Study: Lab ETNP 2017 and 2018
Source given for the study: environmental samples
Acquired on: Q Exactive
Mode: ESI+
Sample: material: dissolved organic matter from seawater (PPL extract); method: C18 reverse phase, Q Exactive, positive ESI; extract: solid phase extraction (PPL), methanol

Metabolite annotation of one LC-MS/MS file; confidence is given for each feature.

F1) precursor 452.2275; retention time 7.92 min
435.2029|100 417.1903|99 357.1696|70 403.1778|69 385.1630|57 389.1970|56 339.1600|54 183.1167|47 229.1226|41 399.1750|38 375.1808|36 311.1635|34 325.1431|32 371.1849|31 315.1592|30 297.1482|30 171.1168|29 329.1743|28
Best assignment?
The ion is C23H34NO8+. Estimated probability 0.98.
Peak formulas, by exact mass: 171.1168 C13H15+; 183.1167 C14H15+; 229.1226 C15H17O2+; 311.1635 C20H23O3+; 315.1592 C19H23O4+; 325.1431 C20H21O4+; 329.1743 C20H25O4+; 339.1600 C21H23O4+; 357.1696 C21H25O5+ (loss of C2H9NO3); 371.1849 C22H27O5+ (loss of CH7NO3); 375.1808 C21H27O6+ (loss of C2H7NO2); 385.1630 C22H25O6+ (loss of CH9NO2); 389.1970 C22H29O6+ (loss of CH5NO2); 417.1903 C23H29O7+ (loss of H2O + NH3); 435.2029 C23H31O8+ (loss of NH3)

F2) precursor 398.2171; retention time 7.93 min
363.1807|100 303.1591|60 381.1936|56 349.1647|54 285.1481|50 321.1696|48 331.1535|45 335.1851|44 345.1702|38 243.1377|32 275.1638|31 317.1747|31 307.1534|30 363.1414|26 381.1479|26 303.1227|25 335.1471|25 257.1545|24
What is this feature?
Likely formula C20H28O7 ([M+NH4]+, ion C20H32NO7+). Estimated probability 0.95.
Peak formulas, by exact mass: 257.1545 C17H21O2+; 275.1638 C17H23O3+; 285.1481 C18H21O3+; 303.1227 C17H19O5+ (loss of C3H13NO2); 303.1591 C18H23O4+ (loss of C2H9NO3); 307.1534 C17H23O5+ (loss of C3H9NO2); 317.1747 C19H25O4+ (loss of CH7NO3); 321.1696 C18H25O5+ (loss of C2H7NO2); 331.1535 C19H23O5+ (loss of CH9NO2); 335.1851 C19H27O5+ (loss of CH5NO2); 345.1702 C20H25O5+ (loss of 2 H2O + NH3); 349.1647 C19H25O6+ (loss of CH7NO); 363.1807 C20H27O6+ (loss of H2O + NH3)

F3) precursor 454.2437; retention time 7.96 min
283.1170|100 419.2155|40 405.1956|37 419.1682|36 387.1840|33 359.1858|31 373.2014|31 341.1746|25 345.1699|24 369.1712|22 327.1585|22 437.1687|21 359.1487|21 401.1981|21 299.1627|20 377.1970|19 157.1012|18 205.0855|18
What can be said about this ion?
Likely formula C23H32O8 ([M+NH4]+, ion C23H36NO8+). Likely class: Prenol lipids. Estimated probability 0.96.
Peak formulas, by exact mass: 157.1012 C12H13+; 205.0855 C12H13O3+; 283.1170 C14H19O6+; 327.1585 C20H23O4+; 341.1746 C21H25O4+; 345.1699 C20H25O5+; 359.1487 C20H23O6+ (loss of C3H13NO2); 359.1858 C21H27O5+ (loss of C2H9NO3); 369.1712 C22H25O5+ (loss of CH11NO3); 373.2014 C22H29O5+ (loss of CH7NO3); 377.1970 C21H29O6+ (loss of C2H7NO2)

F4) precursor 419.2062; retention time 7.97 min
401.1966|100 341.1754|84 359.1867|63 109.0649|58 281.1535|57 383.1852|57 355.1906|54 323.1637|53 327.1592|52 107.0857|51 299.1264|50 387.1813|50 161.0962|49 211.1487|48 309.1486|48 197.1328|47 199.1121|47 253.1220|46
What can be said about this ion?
The ion is C23H31O7+. Estimated probability 0.98.
Peak formulas, by exact mass: 107.0857 C8H11+; 109.0649 C7H9O+; 161.0962 C11H13O+; 197.1328 C15H17+; 199.1121 C14H15O+; 211.1487 C16H19+; 253.1220 C17H17O2+; 281.1535 C19H21O2+; 309.1486 C20H21O3+; 323.1637 C21H23O3+ (loss of C2H8O4); 327.1592 C20H23O4+ (loss of C3H8O3); 341.1754 C21H25O4+ (loss of C2H6O3); 355.1906 C22H27O4+ (loss of CH2O2 + H2O); 359.1867 C21H27O5+ (loss of C2H4O2); 383.1852 C23H27O5+ (loss of 2 H2O); 387.1813 C22H27O6+ (loss of CH4O); 401.1966 C23H29O6+ (loss of H2O)

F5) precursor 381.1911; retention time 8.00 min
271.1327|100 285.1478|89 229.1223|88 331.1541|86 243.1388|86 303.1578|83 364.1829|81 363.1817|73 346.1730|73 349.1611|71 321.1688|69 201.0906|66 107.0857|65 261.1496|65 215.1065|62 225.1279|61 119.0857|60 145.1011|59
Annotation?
Likely formula C20H28O7 ([M+H]+, ion C20H29O7+). Estimated probability 0.90.
Peak formulas, by exact mass: 107.0857 C8H11+; 119.0857 C9H11+; 145.1011 C11H13+; 201.0906 C13H13O2+; 215.1065 C14H15O2+; 229.1223 C15H17O2+; 243.1388 C16H19O2+; 261.1496 C16H21O3+; 271.1327 C17H19O3+; 285.1478 C18H21O3+ (loss of C2H8O4); 303.1578 C18H23O4+ (loss of C2H6O3); 321.1688 C18H25O5+ (loss of C2H4O2); 331.1541 C19H23O5+ (loss of CH6O2); 363.1817 C20H27O6+ (loss of H2O)

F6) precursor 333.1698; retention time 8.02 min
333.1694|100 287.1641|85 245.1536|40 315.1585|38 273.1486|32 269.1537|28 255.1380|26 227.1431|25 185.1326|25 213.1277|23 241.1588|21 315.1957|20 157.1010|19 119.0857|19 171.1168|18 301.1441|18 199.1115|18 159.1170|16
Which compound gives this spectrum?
The ion is C19H25O5+. Estimated probability 1.00.
Peak formulas, by exact mass: 119.0857 C9H11+; 157.1010 C12H13+; 159.1170 C12H15+; 171.1168 C13H15+; 185.1326 C14H17+; 199.1115 C14H15O+; 213.1277 C15H17O+; 227.1431 C16H19O+; 241.1588 C17H21O+ (loss of C2H4O4); 245.1536 C16H21O2+ (loss of C3H4O3); 255.1380 C17H19O2+ (loss of C2H6O3); 269.1537 C18H21O2+ (loss of CH2O2 + H2O); 273.1486 C17H21O3+ (loss of C2H4O2); 287.1641 C18H23O3+ (loss of CH2O2); 301.1441 C18H21O4+ (loss of CH4O); 315.1585 C19H23O4+ (loss of H2O); 333.1694 C19H25O5+ precursor

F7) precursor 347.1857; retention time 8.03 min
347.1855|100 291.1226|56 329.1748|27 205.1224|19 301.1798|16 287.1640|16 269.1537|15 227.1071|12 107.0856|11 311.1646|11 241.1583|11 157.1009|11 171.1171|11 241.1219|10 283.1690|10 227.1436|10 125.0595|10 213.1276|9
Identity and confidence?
The ion is C20H27O5+. Estimated probability 1.00.
Peak formulas, by exact mass: 107.0856 C8H11+; 125.0595 C7H9O2+; 157.1009 C12H13+; 171.1171 C13H15+; 205.1224 C13H17O2+; 213.1276 C15H17O+; 227.1071 C15H15O2+; 227.1436 C16H19O+; 241.1219 C16H17O2+; 241.1583 C17H21O+; 269.1537 C18H21O2+ (loss of C2H6O3); 283.1690 C19H23O2+ (loss of CH2O2 + H2O); 287.1640 C18H23O3+ (loss of C2H4O2); 291.1226 C16H19O5+ (loss of C4H8); 301.1798 C19H25O3+ (loss of CH2O2); 311.1646 C20H23O3+ (loss of 2 H2O); 329.1748 C20H25O4+ (loss of H2O); 347.1855 C20H27O5+ precursor

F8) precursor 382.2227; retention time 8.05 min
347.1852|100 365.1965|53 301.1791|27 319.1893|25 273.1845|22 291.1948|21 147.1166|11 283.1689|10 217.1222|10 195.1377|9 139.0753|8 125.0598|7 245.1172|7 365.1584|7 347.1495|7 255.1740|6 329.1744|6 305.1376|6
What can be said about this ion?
Likely formula C20H28O6 ([M+NH4]+, ion C20H32NO6+). Estimated probability 1.00.
Peak formulas, by exact mass: 125.0598 C7H9O2+; 139.0753 C8H11O2+; 147.1166 C11H15+; 195.1377 C12H19O2+; 217.1222 C14H17O2+; 255.1740 C18H23O+; 273.1845 C18H25O2+; 283.1689 C19H23O2+ (loss of CH9NO4); 291.1948 C18H27O3+ (loss of C2H5NO3); 301.1791 C19H25O3+ (loss of CH7NO3); 305.1376 C17H21O5+ (loss of C3H11NO); 319.1893 C19H27O4+ (loss of CH5NO2); 329.1744 C20H25O4+ (loss of 2 H2O + NH3); 347.1852 C20H27O5+ (loss of H2O + NH3); 365.1965 C20H29O6+ (loss of NH3)

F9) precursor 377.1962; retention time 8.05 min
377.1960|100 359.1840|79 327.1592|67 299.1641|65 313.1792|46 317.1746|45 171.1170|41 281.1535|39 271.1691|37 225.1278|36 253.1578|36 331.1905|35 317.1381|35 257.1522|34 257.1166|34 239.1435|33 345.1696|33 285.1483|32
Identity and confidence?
The ion is C21H29O6+. Estimated probability 1.00.
Peak formulas, by exact mass: 171.1170 C13H15+; 225.1278 C16H17O+; 239.1435 C17H19O+; 253.1578 C18H21O+; 257.1166 C16H17O3+; 271.1691 C18H23O2+; 281.1535 C19H21O2+ (loss of C2H8O4); 285.1483 C18H21O3+ (loss of C3H8O3); 299.1641 C19H23O3+ (loss of C2H6O3); 313.1792 C20H25O3+ (loss of CH2O2 + H2O); 317.1381 C18H21O5+ (loss of C3H8O); 317.1746 C19H25O4+ (loss of C2H4O2); 327.1592 C20H23O4+ (loss of CH6O2); 331.1905 C20H27O4+ (loss of CH2O2); 345.1696 C20H25O5+ (loss of CH4O); 359.1840 C21H27O5+ (loss of H2O); 377.1960 C21H29O6+ precursor

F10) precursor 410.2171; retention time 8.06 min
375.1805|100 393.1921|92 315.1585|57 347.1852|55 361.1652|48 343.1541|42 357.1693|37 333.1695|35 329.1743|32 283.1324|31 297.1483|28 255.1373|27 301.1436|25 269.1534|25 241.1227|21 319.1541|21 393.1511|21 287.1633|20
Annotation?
Likely formula C21H28O7 ([M+NH4]+, ion C21H32NO7+). Estimated probability 0.94.
Peak formulas, by exact mass: 269.1534 C18H21O2+; 283.1324 C18H19O3+; 287.1633 C18H23O3+; 297.1483 C19H21O3+; 301.1436 C18H21O4+; 315.1585 C19H23O4+ (loss of C2H9NO3); 319.1541 C18H23O5+ (loss of C3H9NO2); 329.1743 C20H25O4+ (loss of CH7NO3); 333.1695 C19H25O5+ (loss of C2H7NO2); 343.1541 C20H23O5+ (loss of CH9NO2); 347.1852 C20H27O5+ (loss of CH5NO2); 357.1693 C21H25O5+ (loss of 2 H2O + NH3); 361.1652 C20H25O6+ (loss of CH7NO); 375.1805 C21H27O6+ (loss of H2O + NH3); 393.1921 C21H29O7+ (loss of NH3)

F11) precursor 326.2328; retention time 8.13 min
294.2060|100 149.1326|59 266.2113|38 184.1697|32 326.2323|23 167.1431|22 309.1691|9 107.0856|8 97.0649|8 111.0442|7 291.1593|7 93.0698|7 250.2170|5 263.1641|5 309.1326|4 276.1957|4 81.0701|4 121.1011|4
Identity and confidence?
The ion is C18H32NO4+. Estimated probability 1.00.
Peak formulas, by exact mass: 81.0701 C6H9+; 93.0698 C7H9+; 97.0649 C6H9O+; 107.0856 C8H11+; 111.0442 C6H7O2+; 121.1011 C9H13+; 149.1326 C11H17+; 167.1431 C11H19O+; 184.1697 C11H22NO+; 250.2170 C16H28NO+ (loss of C2H4O3); 263.1641 C16H23O3+ (loss of C2H9NO); 266.2113 C16H28NO2+ (loss of C2H4O2); 276.1957 C17H26NO2+ (loss of CH6O2); 294.2060 C17H28NO3+ (loss of CH4O); 326.2323 C18H32NO4+ precursor

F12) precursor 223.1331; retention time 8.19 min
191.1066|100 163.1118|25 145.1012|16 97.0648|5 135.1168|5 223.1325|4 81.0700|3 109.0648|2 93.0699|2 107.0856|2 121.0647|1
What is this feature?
The ion is C13H19O3+. Estimated probability 1.00.
Peak formulas, by exact mass: 97.0648 C6H9O+; 135.1168 C10H15+ (loss of C3H4O3); 145.1012 C11H13+ (loss of C2H6O3); 163.1118 C11H15O+ (loss of C2H4O2); 191.1066 C12H15O2+ (loss of CH4O); 223.1325 C13H19O3+ precursor
